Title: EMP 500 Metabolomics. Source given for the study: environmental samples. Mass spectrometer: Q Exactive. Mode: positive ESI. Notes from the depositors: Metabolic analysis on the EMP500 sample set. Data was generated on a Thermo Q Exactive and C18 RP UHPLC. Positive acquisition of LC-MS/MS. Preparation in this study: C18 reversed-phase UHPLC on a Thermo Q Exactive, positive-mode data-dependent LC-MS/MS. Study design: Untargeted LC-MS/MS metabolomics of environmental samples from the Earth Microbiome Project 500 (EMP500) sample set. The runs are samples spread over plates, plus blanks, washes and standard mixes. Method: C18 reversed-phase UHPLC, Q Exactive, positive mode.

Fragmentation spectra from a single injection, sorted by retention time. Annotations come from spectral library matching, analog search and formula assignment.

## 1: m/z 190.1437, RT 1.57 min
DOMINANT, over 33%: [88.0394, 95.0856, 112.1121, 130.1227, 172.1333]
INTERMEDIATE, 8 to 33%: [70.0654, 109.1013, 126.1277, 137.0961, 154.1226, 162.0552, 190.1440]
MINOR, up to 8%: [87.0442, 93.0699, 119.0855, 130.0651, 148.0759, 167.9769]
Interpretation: C9H20NO3+; most likely C9H19NO3 as [M+H]+. No structure assigned. (p = 0.97).
Annotated peaks: m/z 190.1440 precursor | m/z 172.1333 C9H18NO2+ loss of H2O | m/z 154.1226 C9H16NO+ loss of 2 H2O | m/z 137.0961 C9H13O+ loss of 2 H2O + NH3 | m/z 130.1227 C7H16NO+ loss of C2H4O2 | m/z 126.1277 C8H16N+ loss of CH2O2 + H2O | m/z 119.0855 C9H11+ loss of H9NO3 | m/z 112.1121 C7H14N+ loss of C2H6O3 | m/z 109.1013 C8H13+ loss of CH7NO3 | m/z 95.0856 C7H11+ loss of C2H9NO3 | m/z 93.0699 C7H9+ loss of C2H11NO3 | m/z 88.0394 C3H6NO2+ loss of C6H14O | m/z 87.0442 C4H7O2+ loss of C5H13NO | m/z 70.0654 C4H8N+ loss of C5H12O3
Candidates for C9H19NO3 [M+H]+, with the chance of each: 0.19 CCCCCC(O)C(N)CC(=O)O (in silico) | 0.03 CCCCC(O)CC(N)CC(=O)O (in silico) | 0.78 none of these

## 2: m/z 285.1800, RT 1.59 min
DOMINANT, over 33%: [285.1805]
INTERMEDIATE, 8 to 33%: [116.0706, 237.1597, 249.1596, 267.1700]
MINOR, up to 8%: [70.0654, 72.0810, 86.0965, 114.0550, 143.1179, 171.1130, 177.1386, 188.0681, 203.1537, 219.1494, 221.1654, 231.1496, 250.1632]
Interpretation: Tentative composition C14H25N2O4+. (p = 0.82).
Annotated peaks: m/z 285.1805 precursor | m/z 267.1700 C14H23N2O3+ loss of H2O | m/z 249.1596 C14H21N2O2+ loss of 2 H2O | m/z 237.1597 C13H21N2O2+ loss of CH4O2 | m/z 231.1496 C14H19N2O+ loss of 3 H2O | m/z 221.1654 C13H21N2O+ loss of CH2O2 + H2O | m/z 219.1494 C13H19N2O+ loss of CH6O3 | m/z 203.1537 C13H19N2+ loss of CH6O4 | m/z 177.1386 C11H17N2+ loss of C3H8O4 | m/z 171.1130 C8H15N2O2+ loss of C6H10O2 | m/z 143.1179 C7H15N2O+ loss of C7H10O3 | m/z 116.0706 C5H10NO2+ loss of C9H15NO2 | m/z 114.0550 C5H8NO2+ loss of C9H17NO2 | m/z 86.0965 C5H12N+ loss of C9H13NO4 | m/z 72.0810 C4H10N+ | m/z 70.0654 C4H8N+

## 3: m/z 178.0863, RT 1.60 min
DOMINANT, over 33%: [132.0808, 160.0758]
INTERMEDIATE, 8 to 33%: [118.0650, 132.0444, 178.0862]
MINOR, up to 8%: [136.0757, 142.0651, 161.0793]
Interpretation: C10H12NO2+; most likely C10H11NO2 as [M+H]+. No structure assigned. (p = 0.90).
Annotated peaks: m/z 178.0862 precursor | m/z 160.0758 C10H10NO+ loss of H2O | m/z 142.0651 C10H8N+ loss of 2 H2O | m/z 136.0757 C8H10NO+ loss of C2H2O | m/z 132.0808 C9H10N+ loss of CH2O2 | m/z 132.0444 C8H6NO+ loss of C2H6O | m/z 118.0650 C8H8N+ loss of C2H4O2
Candidates for C10H11NO2 [M+H]+, with the chance of each: 0.09 3-(2-hydroxyethyl)-1,3-dihydroindol-2-one, O=C1Nc2ccccc2C1CCO | 0.08 3-hydroxy-1,3,4,5-tetrahydro-1-benzazepin-2-one, O=C1Nc2ccccc2CCC1O | 0.04 3a-Hydroxyfuroindoline, OC12CCOC1Nc1ccccc12 | 0.03 CC1c2ccccc2NC(=O)C1O (in silico) | 0.76 none of these

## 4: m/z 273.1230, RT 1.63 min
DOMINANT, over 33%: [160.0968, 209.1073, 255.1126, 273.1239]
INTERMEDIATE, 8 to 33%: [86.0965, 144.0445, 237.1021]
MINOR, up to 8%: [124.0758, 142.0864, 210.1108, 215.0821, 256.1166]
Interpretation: C15H17N2O3+; most likely C15H16N2O3 as [M+H]+. No structure assigned. (p = 0.74).
Annotated peaks: m/z 273.1239 precursor | m/z 255.1126 C15H15N2O2+ loss of H2O | m/z 237.1021 C15H13N2O+ loss of 2 H2O | m/z 215.0821 C12H11N2O2+ loss of C3H6O | m/z 209.1073 C14H13N2+ loss of CH2O2 + H2O | m/z 144.0445 C9H6NO+ loss of C6H11NO2 | m/z 142.0864 C7H12NO2+ loss of C8H5NO | m/z 124.0758 C7H10NO+ loss of C8H7NO2 | m/z 86.0965 C5H12N+ loss of C10H5NO3

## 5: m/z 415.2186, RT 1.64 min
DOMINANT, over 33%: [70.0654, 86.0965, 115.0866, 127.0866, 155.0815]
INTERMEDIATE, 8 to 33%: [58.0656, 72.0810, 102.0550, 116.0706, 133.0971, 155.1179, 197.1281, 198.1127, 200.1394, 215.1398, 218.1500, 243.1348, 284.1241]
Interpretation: C18H31N4O7+; most likely C18H30N4O7 as [M+H]+. No structure assigned. (p = 0.98).
Annotated peaks: m/z 284.1241 C12H18N3O5+ loss of C6H13NO2 | m/z 243.1348 C11H19N2O4+ loss of C7H12N2O3 | m/z 218.1500 C9H20N3O3+ loss of C9H11NO4 | m/z 215.1398 C10H19N2O3+ | m/z 200.1394 C9H18N3O2+ | m/z 198.1127 C10H16NO3+ | m/z 197.1281 C10H17N2O2+ | m/z 155.1179 C8H15N2O+ | m/z 155.0815 C7H11N2O2+ | m/z 133.0971 C5H13N2O2+ | m/z 127.0866 C6H11N2O+ | m/z 116.0706 C5H10NO2+ | m/z 115.0866 C5H11N2O+ | m/z 102.0550 C4H8NO2+ | m/z 86.0965 C5H12N+ | m/z 72.0810 C4H10N+ | m/z 70.0654 C4H8N+ | m/z 58.0656 C3H8N+
Candidates for C18H30N4O7 [M+H]+, with the chance of each: 0.08 CCC(C)C(NC(=O)C(CCC(=O)O)NC(=O)C1CCCN1C(=O)CN)C(=O)O (in silico) | 0.07 CC(C)CC(NC(=O)C(CCC(=O)O)NC(=O)C1CCCN1C(=O)CN)C(=O)O (in silico) | 0.85 none of these

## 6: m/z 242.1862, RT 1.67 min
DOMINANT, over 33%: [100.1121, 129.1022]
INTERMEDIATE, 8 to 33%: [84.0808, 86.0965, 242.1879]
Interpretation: Ion formula C12H24N3O2+; adduct and structure open. (p = 0.98).
Annotated peaks: m/z 242.1879 precursor | m/z 129.1022 C6H13N2O+ loss of C6H11NO | m/z 100.1121 C6H14N+ loss of C6H10N2O2 | m/z 86.0965 C5H12N+ loss of C7H12N2O2 | m/z 84.0808 C5H10N+ loss of C7H14N2O2
Candidates, with the chance of each: 0.09 isoleucyl-lysine, CCC(C)C(N)C(=O)NC(CCCCN)C(=O)O as [M+H-H2O]+ | 0.08 3-(4-aminobutyl)-6-(2-methylpropyl)piperazine-2,5-dione, CC(C)CC1NC(=O)C(CCCCN)NC1=O as [M+H]+ | 0.83 none of these

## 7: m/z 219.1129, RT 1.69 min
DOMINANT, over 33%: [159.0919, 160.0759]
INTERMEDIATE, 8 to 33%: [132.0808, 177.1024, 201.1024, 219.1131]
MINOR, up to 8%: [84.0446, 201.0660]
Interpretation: C12H15N2O2+; most likely C12H14N2O2 as [M+H]+. No structure assigned. (p = 0.99).
Annotated peaks: m/z 219.1131 precursor | m/z 201.1024 C12H13N2O+ loss of H2O | m/z 177.1024 C10H13N2O+ loss of C2H2O | m/z 160.0759 C10H10NO+ loss of C2H5NO | m/z 159.0919 C10H11N2+ loss of C2H4O2 | m/z 132.0808 C9H10N+ loss of C3H5NO2 | m/z 84.0446 C4H6NO+ loss of C8H9NO
Candidates for C12H14N2O2 [M+H]+, with the chance of each: 0.11 N-Acetylserotonin, CC(=O)NCCc1c[nH]c2ccc(O)cc12 | 0.03 3a-acetoxyl-1,2,3,3a,8,8a-hexahydropyrrolo-[2,3-b]indol, CC(=O)OC12CCNC1Nc1ccccc12 | 0.86 none of these

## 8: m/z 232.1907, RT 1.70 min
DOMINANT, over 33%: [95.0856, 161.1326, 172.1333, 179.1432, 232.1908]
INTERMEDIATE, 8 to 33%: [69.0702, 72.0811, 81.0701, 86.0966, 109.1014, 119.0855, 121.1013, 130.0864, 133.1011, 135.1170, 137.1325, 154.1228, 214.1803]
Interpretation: Ion formula C12H26NO3+; adduct and structure open. (p = 0.97).
Annotated peaks: m/z 232.1908 precursor | m/z 214.1803 C12H24NO2+ loss of H2O | m/z 179.1432 C12H19O+ loss of 2 H2O + NH3 | m/z 172.1333 C9H18NO2+ loss of C3H8O | m/z 161.1326 C12H17+ loss of H9NO3 | m/z 154.1228 C9H16NO+ loss of C3H10O2 | m/z 137.1325 C10H17+ loss of C2H9NO3 | m/z 135.1170 C10H15+ loss of C2H11NO3 | m/z 133.1011 C10H13+ loss of C2H13NO3 | m/z 130.0864 C6H12NO2+ loss of C6H14O | m/z 121.1013 C9H13+ loss of C3H13NO3 | m/z 119.0855 C9H11+ loss of C3H15NO3 | m/z 109.1014 C8H13+ loss of C4H13NO3 | m/z 95.0856 C7H11+ loss of C5H15NO3 | m/z 86.0966 C5H12N+ loss of C7H14O3 | m/z 81.0701 C6H9+ loss of C6H17NO3 | m/z 72.0811 C4H10N+ loss of C8H16O3 | m/z 69.0702 C5H9+ loss of C7H17NO3

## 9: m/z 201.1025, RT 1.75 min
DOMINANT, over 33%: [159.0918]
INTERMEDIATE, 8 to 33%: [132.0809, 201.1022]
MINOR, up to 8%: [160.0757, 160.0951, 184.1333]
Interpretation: Ion formula C12H13N2O+; adduct and structure open. (p = 0.99).
Annotated peaks: m/z 201.1022 precursor | m/z 160.0757 C10H10NO+ loss of C2H3N | m/z 159.0918 C10H11N2+ loss of C2H2O | m/z 132.0809 C9H10N+ loss of C3H3NO

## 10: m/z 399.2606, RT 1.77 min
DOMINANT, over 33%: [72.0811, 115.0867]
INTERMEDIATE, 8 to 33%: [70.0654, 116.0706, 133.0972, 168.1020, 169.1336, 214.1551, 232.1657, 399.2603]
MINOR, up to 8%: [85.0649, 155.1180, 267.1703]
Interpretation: Ion formula C19H35N4O5+; adduct and structure open. (p = 0.99).
Annotated peaks: m/z 399.2603 precursor | m/z 267.1703 C14H23N2O3+ loss of C5H12N2O2 | m/z 232.1657 C10H22N3O3+ loss of C9H13NO2 | m/z 214.1551 C10H20N3O2+ loss of C9H15NO3 | m/z 169.1336 C9H17N2O+ | m/z 168.1020 C9H14NO2+ | m/z 155.1180 C8H15N2O+ | m/z 133.0972 C5H13N2O2+ | m/z 116.0706 C5H10NO2+ | m/z 115.0867 C5H11N2O+ | m/z 85.0649 C5H9O+ | m/z 72.0811 C4H10N+ | m/z 70.0654 C4H8N+

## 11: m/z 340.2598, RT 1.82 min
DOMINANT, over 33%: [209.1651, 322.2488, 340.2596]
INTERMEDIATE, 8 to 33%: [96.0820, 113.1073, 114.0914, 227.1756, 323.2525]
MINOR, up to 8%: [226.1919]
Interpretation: Ion formula C18H34N3O3+; adduct and structure open. (p = 0.99).
Annotated peaks: m/z 340.2596 precursor | m/z 322.2488 C18H32N3O2+ loss of H2O | m/z 227.1756 C12H23N2O2+ loss of C6H11NO | m/z 226.1919 C12H24N3O+ loss of C6H10O2 | m/z 209.1651 C12H21N2O+ loss of C6H13NO2 | m/z 114.0914 C6H12NO+ | m/z 113.1073 C6H13N2+

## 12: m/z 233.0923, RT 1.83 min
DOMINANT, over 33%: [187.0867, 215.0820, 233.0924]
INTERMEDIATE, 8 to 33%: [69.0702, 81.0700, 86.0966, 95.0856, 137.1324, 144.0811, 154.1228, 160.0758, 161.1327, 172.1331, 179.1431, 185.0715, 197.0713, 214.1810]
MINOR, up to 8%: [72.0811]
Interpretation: Ion formula C12H13N2O3+; adduct and structure open. (p = 0.97).
Annotated peaks: m/z 233.0924 precursor | m/z 215.0820 C12H11N2O2+ loss of H2O | m/z 197.0713 C12H9N2O+ loss of 2 H2O | m/z 187.0867 C11H11N2O+ loss of CH2O2 | m/z 185.0715 C11H9N2O+ loss of CH4O2 | m/z 160.0758 C10H10NO+ loss of C2H3NO2 | m/z 144.0811 C10H10N+ loss of C2H3NO3 | m/z 81.0700 C6H9+ loss of C6H4N2O3 | m/z 69.0702 C5H9+ loss of C7H4N2O3
Candidates for C12H12N2O3 [M+H]+, with the chance of each: 0.21 4-(4-oxo-3,4-dihydroquinazolin-2-yl)butanoic acid, O=C(O)CCCc1nc2ccccc2c(=O)[nH]1 | 0.79 none of these

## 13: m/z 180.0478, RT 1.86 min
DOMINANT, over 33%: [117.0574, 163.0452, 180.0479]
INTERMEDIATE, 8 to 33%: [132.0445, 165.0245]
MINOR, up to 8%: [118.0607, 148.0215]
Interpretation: Ion formula C9H10NOS+; adduct and structure open. (p = 1.00).
Annotated peaks: m/z 180.0479 precursor | m/z 165.0245 C8H7NOS+• | m/z 163.0452 C9H9NS+• | m/z 148.0215 C8H6NS+ loss of CH4O | m/z 132.0445 C8H6NO+ loss of CH4S | m/z 117.0574 C8H7N+•

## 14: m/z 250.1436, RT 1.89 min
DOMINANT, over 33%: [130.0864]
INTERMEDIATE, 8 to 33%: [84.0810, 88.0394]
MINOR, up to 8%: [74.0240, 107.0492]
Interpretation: Ion formula C14H20NO3+; adduct and structure open. (p = 0.99).
Annotated peaks: m/z 130.0864 C6H12NO2+ loss of C8H8O | m/z 107.0492 C7H7O+ loss of C7H13NO2 | m/z 88.0394 C3H6NO2+ loss of C11H14O | m/z 84.0810 C5H10N+ loss of C9H10O3 | m/z 74.0240 C2H4NO2+ loss of C12H16O

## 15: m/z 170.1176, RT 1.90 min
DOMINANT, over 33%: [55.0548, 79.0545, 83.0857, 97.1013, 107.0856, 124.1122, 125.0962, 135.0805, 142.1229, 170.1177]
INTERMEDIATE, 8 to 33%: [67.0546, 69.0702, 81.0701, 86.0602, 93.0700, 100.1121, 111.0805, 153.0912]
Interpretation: Ion formula C9H16NO2+; adduct and structure open. (p = 1.00).
Annotated peaks: m/z 170.1177 precursor | m/z 153.0912 C9H13O2+ loss of NH3 | m/z 142.1229 C8H16NO+ loss of CO | m/z 135.0805 C9H11O+ loss of H2O + NH3 | m/z 125.0962 C8H13O+ loss of CH3NO | m/z 124.1122 C8H14N+ loss of CH2O2 | m/z 111.0805 C7H11O+ loss of C2H5NO | m/z 107.0856 C8H11+ loss of CH5NO2 | m/z 100.1121 C6H14N+ loss of C3H2O2 | m/z 97.1013 C7H13+ loss of C2H3NO2 | m/z 93.0700 C7H9+ loss of C2H7NO2 | m/z 86.0602 C4H8NO+ loss of C5H8O | m/z 83.0857 C6H11+ loss of C3H5NO2 | m/z 81.0701 C6H9+ loss of C3H7NO2 | m/z 79.0545 C6H7+ loss of C3H9NO2 | m/z 69.0702 C5H9+ loss of C4H7NO2 | m/z 67.0546 C5H7+ loss of C4H9NO2 | m/z 55.0548 C4H7+ loss of C5H9NO2
Candidates for C9H17NO3 [M+H-H2O]+, with the chance of each: 0.10 9-amino-9-oxononanoic acid, NC(=O)CCCCCCCC(=O)O | 0.90 none of these

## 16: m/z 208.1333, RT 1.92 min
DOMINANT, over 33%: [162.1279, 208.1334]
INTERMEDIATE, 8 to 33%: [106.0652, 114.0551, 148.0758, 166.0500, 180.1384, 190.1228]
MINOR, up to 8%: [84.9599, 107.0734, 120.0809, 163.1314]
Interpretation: Ion formula C12H18NO2+; adduct and structure open. (p = 1.00).
Annotated peaks: m/z 208.1334 precursor | m/z 190.1228 C12H16NO+ loss of H2O | m/z 180.1384 C11H18NO+ loss of CO | m/z 162.1279 C11H16N+ loss of CH2O2 | m/z 148.0758 C9H10NO+ loss of C3H8O | m/z 120.0809 C8H10N+ loss of C4H8O2 | m/z 114.0551 C5H8NO2+ loss of C7H10 | m/z 106.0652 C7H8N+ loss of C5H10O2

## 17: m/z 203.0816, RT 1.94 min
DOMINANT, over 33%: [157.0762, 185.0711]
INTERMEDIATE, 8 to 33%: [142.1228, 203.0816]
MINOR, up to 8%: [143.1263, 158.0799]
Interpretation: C11H11N2O2+; most likely C11H10N2O2 as [M+H]+. No structure assigned. (p = 0.87).
Annotated peaks: m/z 203.0816 precursor | m/z 185.0711 C11H9N2O+ loss of H2O | m/z 157.0762 C10H9N2+ loss of CH2O2

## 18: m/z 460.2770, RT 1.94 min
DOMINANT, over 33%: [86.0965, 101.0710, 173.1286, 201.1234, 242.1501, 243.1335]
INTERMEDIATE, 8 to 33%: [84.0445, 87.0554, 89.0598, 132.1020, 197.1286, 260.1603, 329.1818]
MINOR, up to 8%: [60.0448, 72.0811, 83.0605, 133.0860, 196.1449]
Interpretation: C20H38N5O7+; most likely C20H37N5O7 as [M+H]+. No structure assigned. (p = 0.97).
Annotated peaks: m/z 329.1818 C14H25N4O5+ loss of C6H13NO2 | m/z 260.1603 C11H22N3O4+ | m/z 243.1335 C11H19N2O4+ | m/z 242.1501 C11H20N3O3+ | m/z 201.1234 C9H17N2O3+ | m/z 197.1286 C10H17N2O2+ | m/z 196.1449 C10H18N3O+ | m/z 173.1286 C8H17N2O2+ | m/z 133.0860 C6H13O3+ | m/z 132.1020 C6H14NO2+ | m/z 101.0710 C4H9N2O+ | m/z 89.0598 C4H9O2+ | m/z 87.0554 C3H7N2O+ | m/z 86.0965 C5H12N+ | m/z 84.0445 C4H6NO+ | m/z 83.0605 C4H7N2+ | m/z 72.0811 C4H10N+ | m/z 60.0448 C2H6NO+

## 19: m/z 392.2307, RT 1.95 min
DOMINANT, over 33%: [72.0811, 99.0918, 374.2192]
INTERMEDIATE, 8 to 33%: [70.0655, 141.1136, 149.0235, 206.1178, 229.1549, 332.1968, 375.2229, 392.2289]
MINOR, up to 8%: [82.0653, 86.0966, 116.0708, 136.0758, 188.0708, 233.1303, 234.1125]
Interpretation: C19H30N5O4+; most likely C19H29N5O4 as [M+H]+. No structure assigned. (p = 0.94).
Annotated peaks: m/z 392.2289 precursor | m/z 374.2192 C19H28N5O3+ loss of H2O | m/z 332.1968 C18H26N3O3+ loss of CH4N2O | m/z 234.1125 C13H16NO3+ loss of C6H14N4O | m/z 229.1549 C11H21N2O3+ loss of C8H9N3O | m/z 206.1178 C12H16NO2+ loss of C7H14N4O2 | m/z 188.0708 C11H10NO2+ | m/z 149.0235 C8H5O3+ | m/z 141.1136 C6H13N4+ | m/z 136.0758 C8H10NO+ | m/z 116.0708 C5H10NO2+ | m/z 99.0918 C5H11N2+ | m/z 86.0966 C5H12N+ | m/z 82.0653 C5H8N+ | m/z 72.0811 C4H10N+ | m/z 70.0655 C4H8N+

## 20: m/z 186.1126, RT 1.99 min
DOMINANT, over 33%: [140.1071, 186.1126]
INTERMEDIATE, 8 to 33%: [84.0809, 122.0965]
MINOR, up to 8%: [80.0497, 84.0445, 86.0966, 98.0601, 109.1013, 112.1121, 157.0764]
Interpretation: Ion formula C9H16NO3+; adduct and structure open. (p = 1.00).
Annotated peaks: m/z 186.1126 precursor | m/z 140.1071 C8H14NO+ loss of CH2O2 | m/z 122.0965 C8H12N+ loss of CH2O2 + H2O | m/z 112.1121 C7H14N+ loss of C2H2O3 | m/z 109.1013 C8H13+ loss of CH3NO3 | m/z 98.0601 C5H8NO+ loss of C4H8O2 | m/z 86.0966 C5H12N+ loss of C4H4O3 | m/z 84.0809 C5H10N+ loss of C4H6O3 | m/z 84.0445 C4H6NO+ loss of C5H10O2 | m/z 80.0497 C5H6N+ loss of C4H10O3

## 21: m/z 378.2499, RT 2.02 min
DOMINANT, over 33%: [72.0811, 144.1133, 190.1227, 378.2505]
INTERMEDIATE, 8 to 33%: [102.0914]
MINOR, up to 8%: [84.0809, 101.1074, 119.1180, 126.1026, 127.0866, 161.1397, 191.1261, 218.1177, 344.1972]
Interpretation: C19H32N5O3+; most likely C19H31N5O3 as [M+H]+. No structure assigned. (p = 0.97).
Annotated peaks: m/z 378.2505 precursor | m/z 218.1177 C13H16NO2+ loss of C6H16N4O | m/z 190.1227 C12H16NO+ loss of C7H16N4O2 | m/z 161.1397 C6H17N4O+ | m/z 144.1133 C6H14N3O+ | m/z 127.0866 C6H11N2O+ | m/z 126.1026 C6H12N3+ | m/z 119.1180 C5H15N2O+ | m/z 102.0914 C5H12NO+ | m/z 101.1074 C5H13N2+ | m/z 84.0809 C5H10N+ | m/z 72.0811 C4H10N+

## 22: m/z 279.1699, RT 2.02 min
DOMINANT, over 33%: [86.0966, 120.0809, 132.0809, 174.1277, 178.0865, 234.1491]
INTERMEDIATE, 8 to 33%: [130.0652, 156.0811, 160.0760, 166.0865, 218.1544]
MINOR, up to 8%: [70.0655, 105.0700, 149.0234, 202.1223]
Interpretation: C15H23N2O3+; most likely C15H22N2O3 as [M+H]+. No structure assigned. (p = 0.82).
Annotated peaks: m/z 234.1491 C14H20NO2+ loss of CH3NO | m/z 218.1544 C14H20NO+ loss of CH3NO2 | m/z 202.1223 C13H16NO+ loss of C2H7NO2 | m/z 178.0865 C10H12NO2+ loss of C5H11NO | m/z 174.1277 C12H16N+ loss of C3H7NO3 | m/z 166.0865 C9H12NO2+ loss of C6H11NO | m/z 160.0760 C10H10NO+ loss of C5H13NO2 | m/z 149.0234 C8H5O3+ loss of C7H18N2 | m/z 132.0809 C9H10N+ loss of C6H13NO3 | m/z 130.0652 C9H8N+ loss of C6H15NO3 | m/z 120.0809 C8H10N+ loss of C7H13NO3 | m/z 105.0700 C8H9+ loss of C7H14N2O3 | m/z 86.0966 C5H12N+ loss of C10H11NO3 | m/z 70.0655 C4H8N+

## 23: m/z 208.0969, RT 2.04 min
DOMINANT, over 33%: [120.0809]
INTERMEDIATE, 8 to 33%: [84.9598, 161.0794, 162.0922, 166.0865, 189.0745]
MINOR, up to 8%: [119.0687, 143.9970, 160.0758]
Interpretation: Tentative: N-acetylphenylalanine (C11H13NO3, [M+H]+), c1ccc(CC(NC(C)=O)C(=O)O)cc1, or a close isomer.
Annotated peaks: m/z 166.0865 C9H12NO2+ loss of C2H2O | m/z 162.0922 C10H12NO+ loss of CH2O2 | m/z 120.0809 C8H10N+ loss of C3H4O3

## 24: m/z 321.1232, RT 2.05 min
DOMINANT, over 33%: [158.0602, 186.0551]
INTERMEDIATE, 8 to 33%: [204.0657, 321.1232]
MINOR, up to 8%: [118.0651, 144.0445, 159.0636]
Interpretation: C19H17N2O3+; most likely C19H16N2O3 as [M+H]+. No structure assigned. (p = 0.88).
Annotated peaks: m/z 321.1232 precursor | m/z 204.0657 C11H10NO3+ loss of C8H7N | m/z 186.0551 C11H8NO2+ loss of C8H9NO | m/z 158.0602 C10H8NO+ loss of C9H9NO2 | m/z 144.0445 C9H6NO+ loss of C10H11NO2 | m/z 118.0651 C8H8N+

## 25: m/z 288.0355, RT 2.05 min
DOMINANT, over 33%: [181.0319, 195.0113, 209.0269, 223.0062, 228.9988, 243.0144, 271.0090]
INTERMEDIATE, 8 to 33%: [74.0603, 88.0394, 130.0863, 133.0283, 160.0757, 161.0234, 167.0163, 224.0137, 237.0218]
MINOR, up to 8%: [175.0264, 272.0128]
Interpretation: Ion formula C11H14NO4S2+; adduct and structure open. (p = 0.97).
Annotated peaks: m/z 271.0090 C11H11O4S2+ loss of NH3 | m/z 243.0144 C10H11O3S2+ loss of CH3NO | m/z 237.0218 C11H9O4S+ loss of H5NS | m/z 228.9988 C9H9O3S2+ loss of C2H5NO | m/z 224.0137 C10H8O4S+• | m/z 223.0062 C10H7O4S+ loss of CH7NS | m/z 209.0269 C10H9O3S+ loss of CH5NOS | m/z 195.0113 C9H7O3S+ loss of C2H7NOS | m/z 181.0319 C9H9O2S+ loss of C2H5NO2S | m/z 167.0163 C8H7O2S+ loss of C3H7NO2S | m/z 161.0234 C9H5O3+ loss of C2H9NOS2 | m/z 160.0757 C10H10NO+ loss of CH4O3S2 | m/z 133.0283 C8H5O2+ loss of C3H9NO2S2

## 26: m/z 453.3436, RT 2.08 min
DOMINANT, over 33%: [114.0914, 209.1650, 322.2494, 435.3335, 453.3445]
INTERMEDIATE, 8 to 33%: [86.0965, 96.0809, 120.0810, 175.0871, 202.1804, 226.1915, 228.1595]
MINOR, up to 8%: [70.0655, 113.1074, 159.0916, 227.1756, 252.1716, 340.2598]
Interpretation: Ion formula C24H45N4O4+; adduct and structure open. Class: Lactams. (p = 0.99).
Annotated peaks: m/z 453.3445 precursor | m/z 435.3335 C24H43N4O3+ loss of H2O | m/z 340.2598 C18H34N3O3+ loss of C6H11NO | m/z 322.2494 C18H32N3O2+ loss of C6H13NO2 | m/z 252.1716 C13H22N3O2+ | m/z 228.1595 C12H22NO3+ | m/z 227.1756 C12H23N2O2+ | m/z 226.1915 C12H24N3O+ | m/z 209.1650 C12H21N2O+ | m/z 202.1804 C11H24NO2+ | m/z 175.0871 C10H11N2O+ | m/z 159.0916 C10H11N2+ | m/z 120.0810 C8H10N+ | m/z 114.0914 C6H12NO+ | m/z 113.1074 C6H13N2+ | m/z 96.0809 C6H10N+ | m/z 86.0965 C5H12N+ | m/z 70.0655 C4H8N+

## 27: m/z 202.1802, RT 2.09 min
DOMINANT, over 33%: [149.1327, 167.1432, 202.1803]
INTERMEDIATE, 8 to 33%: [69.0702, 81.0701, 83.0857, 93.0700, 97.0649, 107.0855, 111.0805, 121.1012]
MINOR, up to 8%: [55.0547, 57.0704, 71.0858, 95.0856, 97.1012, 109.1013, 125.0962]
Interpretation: Ion formula C11H24NO2+; adduct and structure open. (p = 1.00) Possibly an in-source product of 26.
Annotated peaks: m/z 202.1803 precursor | m/z 167.1432 C11H19O+ loss of H2O + NH3 | m/z 149.1327 C11H17+ loss of 2 H2O + NH3 | m/z 125.0962 C8H13O+ loss of C3H11NO | m/z 121.1012 C9H13+ loss of C2H11NO2 | m/z 111.0805 C7H11O+ loss of C4H13NO | m/z 109.1013 C8H13+ loss of C3H11NO2 | m/z 107.0855 C8H11+ loss of C3H13NO2 | m/z 97.1012 C7H13+ loss of C4H11NO2 | m/z 97.0649 C6H9O+ loss of C5H15NO | m/z 95.0856 C7H11+ loss of C4H13NO2 | m/z 93.0700 C7H9+ loss of C4H15NO2 | m/z 83.0857 C6H11+ loss of C5H13NO2 | m/z 81.0701 C6H9+ loss of C5H15NO2 | m/z 71.0858 C5H11+ loss of C6H13NO2 | m/z 69.0702 C5H9+ loss of C6H15NO2 | m/z 57.0704 C4H9+ loss of C7H15NO2 | m/z 55.0547 C4H7+ loss of C7H17NO2

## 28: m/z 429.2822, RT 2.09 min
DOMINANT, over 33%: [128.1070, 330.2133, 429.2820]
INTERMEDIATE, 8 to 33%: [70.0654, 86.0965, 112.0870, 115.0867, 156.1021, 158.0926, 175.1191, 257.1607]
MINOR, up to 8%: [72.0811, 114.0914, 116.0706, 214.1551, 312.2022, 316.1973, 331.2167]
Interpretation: C19H37N6O5+; most likely C19H36N6O5 as [M+H]+. No structure assigned. (p = 0.98).
Annotated peaks: m/z 429.2820 precursor | m/z 330.2133 C14H28N5O4+ loss of C5H9NO | m/z 316.1973 C13H26N5O4+ loss of C6H11NO | m/z 312.2022 C14H26N5O3+ loss of C5H11NO2 | m/z 257.1607 C11H21N4O3+ loss of C8H16N2O2 | m/z 214.1551 C10H20N3O2+ | m/z 175.1191 C6H15N4O2+ | m/z 158.0926 C6H12N3O2+ | m/z 156.1021 C8H14NO2+ | m/z 128.1070 C7H14NO+ | m/z 116.0706 C5H10NO2+ | m/z 115.0867 C5H11N2O+ | m/z 114.0914 C6H12NO+ | m/z 112.0870 C5H10N3+ | m/z 86.0965 C5H12N+ | m/z 72.0811 C4H10N+ | m/z 70.0654 C4H8N+

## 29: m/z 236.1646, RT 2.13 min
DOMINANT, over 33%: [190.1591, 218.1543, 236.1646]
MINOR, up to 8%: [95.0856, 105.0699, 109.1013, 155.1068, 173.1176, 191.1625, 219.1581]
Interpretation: C14H22NO2+; most likely C14H21NO2 as [M+H]+. No structure assigned. (p = 0.96).
Annotated peaks: m/z 236.1646 precursor | m/z 218.1543 C14H20NO+ loss of H2O | m/z 190.1591 C13H20N+ loss of CH2O2 | m/z 155.1068 C9H15O2+ loss of C5H7N | m/z 109.1013 C8H13+ loss of C6H9NO2 | m/z 105.0699 C8H9+ loss of C6H13NO2 | m/z 95.0856 C7H11+ loss of C7H11NO2
